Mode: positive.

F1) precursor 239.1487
89.0601 Th / 999 "C4H9O2+"
108.0409 Th / 54
133.0858 Th / 220 "C6H13O3+"
222.8411 Th / 132
ID: Likely formula C10H22O6 ([M+H]+, ion C10H23O6+). It comes off at 0.2 min.
Possible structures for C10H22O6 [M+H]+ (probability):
  pentaethylene glycol, OCCOCCOCCOCCOCCO: 46%
  something else: 54%

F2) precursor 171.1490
55.0549 Th / 92 "C4H7+"
72.0449 Th / 939 "C3H6NO+"
83.0860 Th / 260 "C6H11+"
89.0714 Th / 999 "C3H9N2O+"
171.1491 Th / 910 "C9H19N2O+ precursor"
ID: Likely formula C9H18N2O ([M+H]+, ion C9H19N2O+). It comes off at 0.2 min.
Possible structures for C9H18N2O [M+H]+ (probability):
  3-Cyclohexyl-1,1-dimethylurea, CN(C)C(=O)NC1CCCCC1: 28%
  something else: 72%

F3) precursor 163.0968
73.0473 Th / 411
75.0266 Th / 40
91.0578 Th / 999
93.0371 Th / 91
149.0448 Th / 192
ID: Unassigned. It comes off at 0.3 min.

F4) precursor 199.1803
72.0449 Th / 69 "C3H6NO+"
74.0970 Th / 999 "C4H12N+"
83.0860 Th / 77 "C6H11+"
100.0760 Th / 261 "C5H10NO+"
199.1804 Th / 231 "C11H23N2O+ precursor"
ID: Likely formula C11H22N2O ([M+H]+, ion C11H23N2O+). It comes off at 0.1 min.
Possible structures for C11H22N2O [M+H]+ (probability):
  3-cyclohexyl-1,1-diethylurea, CCN(CC)C(=O)NC1CCCCC1: 20%
  something else: 80%

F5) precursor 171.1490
55.0549 Th / 85 "C4H7+"
72.0449 Th / 879 "C3H6NO+"
83.0860 Th / 239 "C6H11+"
89.0714 Th / 999 "C3H9N2O+"
171.1491 Th / 840 "C9H19N2O+ precursor"
ID: Likely formula C9H18N2O ([M+H]+, ion C9H19N2O+). It comes off at 0.1 min.
Possible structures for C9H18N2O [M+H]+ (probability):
  3-Cyclohexyl-1,1-dimethylurea, CN(C)C(=O)NC1CCCCC1: 28%
  something else: 72%

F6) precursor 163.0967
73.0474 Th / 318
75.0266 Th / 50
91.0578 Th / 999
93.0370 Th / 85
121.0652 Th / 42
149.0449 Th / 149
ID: Not annotated. It comes off at 0.1 min.

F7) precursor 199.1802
72.0450 Th / 64 "C3H6NO+"
74.0970 Th / 999 "C4H12N+"
83.0860 Th / 72 "C6H11+"
100.0760 Th / 289 "C5H10NO+"
199.1803 Th / 238 "C11H23N2O+ precursor"
ID: Likely formula C11H22N2O ([M+H]+, ion C11H23N2O+). It comes off at 0.2 min.
Possible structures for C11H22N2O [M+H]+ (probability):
  3-cyclohexyl-1,1-diethylurea, CCN(CC)C(=O)NC1CCCCC1: 20%
  something else: 80%

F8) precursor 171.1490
55.0548 Th / 112 "C4H7+"
72.0449 Th / 931 "C3H6NO+"
83.0860 Th / 245 "C6H11+"
89.0714 Th / 999 "C3H9N2O+"
171.1491 Th / 913 "C9H19N2O+ precursor"
ID: Likely formula C9H18N2O ([M+H]+, ion C9H19N2O+). It comes off at 0.1 min.
Possible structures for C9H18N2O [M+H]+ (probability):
  3-Cyclohexyl-1,1-dimethylurea, CN(C)C(=O)NC1CCCCC1: 28%
  something else: 72%

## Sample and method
Mass spectrometer: Q Exactive HF
Sample metadata: method: native metabolomics, Q Exactive HF; run type: blank
Study: 20220712- Native metabolomics
Accession: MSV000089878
